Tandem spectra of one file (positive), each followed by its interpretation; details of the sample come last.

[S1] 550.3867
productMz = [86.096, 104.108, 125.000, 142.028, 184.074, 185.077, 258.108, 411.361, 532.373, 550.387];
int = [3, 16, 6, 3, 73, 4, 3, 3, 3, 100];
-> Level 3: LPC 20:1 | C28H56NO7P | [M+H]+. It comes off at 8.6 min.
Annotated peaks: 550.387 C28H57NO7P+ (precursor); 532.373 C28H55NO6P+ loss of H2O; 184.074 C5H15NO4P+; 125.000 C2H6O4P+; 104.108 C5H14NO+; 86.096 C5H12N+

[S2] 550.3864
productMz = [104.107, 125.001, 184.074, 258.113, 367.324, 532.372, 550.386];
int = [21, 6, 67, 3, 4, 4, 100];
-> Level 3: LPC 20:1 | C28H56NO7P | [M+H]+. It comes off at 8.6 min.
Annotated peaks: 550.386 C28H57NO7P+ (precursor); 184.074 C5H15NO4P+; 125.001 C2H6O4P+; 104.107 C5H14NO+

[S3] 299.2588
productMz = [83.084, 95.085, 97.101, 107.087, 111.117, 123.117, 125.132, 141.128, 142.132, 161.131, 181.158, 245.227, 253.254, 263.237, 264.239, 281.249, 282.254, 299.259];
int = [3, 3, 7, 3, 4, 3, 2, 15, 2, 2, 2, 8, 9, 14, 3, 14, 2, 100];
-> Ion formula C18H35O3+; adduct and structure open. Likely class: Fatty Acyls. It comes off at 8.7 min.
Annotated peaks: 299.259 C18H35O3+ (precursor); 281.249 C18H33O2+ loss of H2O; 263.237 C18H31O+ loss of 2 H2O; 253.254 C17H33O+ loss of CH2O2; 245.227 C18H29+ loss of 3 H2O; 181.158 C12H21O+ loss of C6H14O2; 141.128 C9H17O+ loss of C9H18O2; 125.132 C9H17+ loss of C9H18O3; 123.117 C9H15+ loss of C9H20O3; 111.117 C8H15+ loss of C10H20O3; 107.087 C8H11+ loss of C10H24O3; 97.101 C7H13+; 95.085 C7H11+; 83.084 C6H11+

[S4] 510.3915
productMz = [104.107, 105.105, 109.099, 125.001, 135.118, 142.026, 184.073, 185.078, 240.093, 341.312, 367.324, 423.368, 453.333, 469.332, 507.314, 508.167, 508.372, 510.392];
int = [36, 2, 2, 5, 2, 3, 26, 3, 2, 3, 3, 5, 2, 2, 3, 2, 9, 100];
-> Tentative: LPC O-18:0 (C26H56NO6P, [M+H]+). Compound class: ether lysophosphatidylcholine. It comes off at 8.6 min.
Annotated peaks: 510.392 C26H57NO6P+ (precursor); 184.073 C5H15NO4P+; 125.001 C2H6O4P+; 104.107 C5H14NO+

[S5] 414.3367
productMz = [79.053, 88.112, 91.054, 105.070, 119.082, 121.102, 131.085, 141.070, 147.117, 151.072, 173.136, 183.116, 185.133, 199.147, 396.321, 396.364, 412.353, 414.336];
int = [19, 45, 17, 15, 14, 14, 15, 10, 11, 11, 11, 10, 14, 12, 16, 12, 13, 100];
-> Ion formula C27H44NO2+; adduct and structure open. It comes off at 8.6 min.
Annotated peaks: 414.336 C27H44NO2+ (precursor); 199.147 C15H19+; 185.133 C14H17+; 183.116 C14H15+; 147.117 C11H15+; 141.070 C11H9+; 131.085 C10H11+; 121.102 C9H13+; 105.070 C8H9+; 91.054 C7H7+; 88.112 C5H14N+; 79.053 C6H7+
Structure candidates for C27H43NO2 [M+H]+, most likely first: Rubijervine, CC1CCC2C(C)C3C(CC4C5CC=C6CC(O)CCC6(C)C5CC(O)C43C)N2C1 0.30; Leptinidine, CC1CC(O)C2C(C)C3C(CC4C5CC=C6CC(O)CCC6(C)C5CCC43C)N2C1 0.06; Solasodine, CC1CCC2(NC1)OC1CC3C4CC=C5CC(O)CCC5(C)C4CCC3(C)C1C2C 0.05; CC12CCC3C(CC(CO)C4CC(C=CC5CCNCC5)CCC43C)C1CCC2=O 0.04; other 0.55

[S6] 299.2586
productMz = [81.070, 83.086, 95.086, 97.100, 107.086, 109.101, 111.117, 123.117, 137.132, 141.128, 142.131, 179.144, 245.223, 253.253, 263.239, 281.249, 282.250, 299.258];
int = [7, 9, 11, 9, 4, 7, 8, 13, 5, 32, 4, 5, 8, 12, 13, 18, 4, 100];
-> Ion formula C18H35O3+; adduct and structure open. Likely class: Fatty Acyls. It comes off at 8.7 min.
Annotated peaks: 299.258 C18H35O3+ (precursor); 281.249 C18H33O2+ loss of H2O; 263.239 C18H31O+ loss of 2 H2O; 253.253 C17H33O+ loss of CH2O2; 141.128 C9H17O+ loss of C9H18O2; 137.132 C10H17+ loss of C8H18O3; 123.117 C9H15+ loss of C9H20O3; 111.117 C8H15+ loss of C10H20O3; 109.101 C8H13+ loss of C10H22O3; 107.086 C8H11+ loss of C10H24O3; 97.100 C7H13+; 95.086 C7H11+; 83.086 C6H11+; 81.070 C6H9+

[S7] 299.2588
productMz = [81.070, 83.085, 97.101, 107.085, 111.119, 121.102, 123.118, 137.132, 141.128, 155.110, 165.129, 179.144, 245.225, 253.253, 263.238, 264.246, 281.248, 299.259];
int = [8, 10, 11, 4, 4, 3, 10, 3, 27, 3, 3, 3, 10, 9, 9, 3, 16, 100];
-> Ion formula C18H35O3+; adduct and structure open. It comes off at 8.7 min.
Annotated peaks: 299.259 C18H35O3+ (precursor); 281.248 C18H33O2+ loss of H2O; 263.238 C18H31O+ loss of 2 H2O; 253.253 C17H33O+ loss of CH2O2; 245.225 C18H29+ loss of 3 H2O; 141.128 C9H17O+ loss of C9H18O2; 137.132 C10H17+ loss of C8H18O3; 121.102 C9H13+ loss of C9H22O3; 107.085 C8H11+ loss of C10H24O3; 97.101 C7H13+; 83.085 C6H11+; 81.070 C6H9+

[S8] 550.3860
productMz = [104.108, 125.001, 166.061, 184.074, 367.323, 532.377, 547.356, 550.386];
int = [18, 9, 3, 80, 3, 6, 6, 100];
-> Fragments are those of a lysophosphatidylcholine. Mass fits LPC 20:1, C28H56NO7P, as [M+H]+. It comes off at 8.6 min.
Annotated peaks: 550.386 C28H57NO7P+ (precursor); 532.377 C28H55NO6P+ loss of H2O; 367.323 C23H43O3+ loss of C5H14NO4P; 184.074 C5H15NO4P+; 125.001 C2H6O4P+; 104.108 C5H14NO+

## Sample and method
Source: Mus musculus
MS platform: maXis
Preparation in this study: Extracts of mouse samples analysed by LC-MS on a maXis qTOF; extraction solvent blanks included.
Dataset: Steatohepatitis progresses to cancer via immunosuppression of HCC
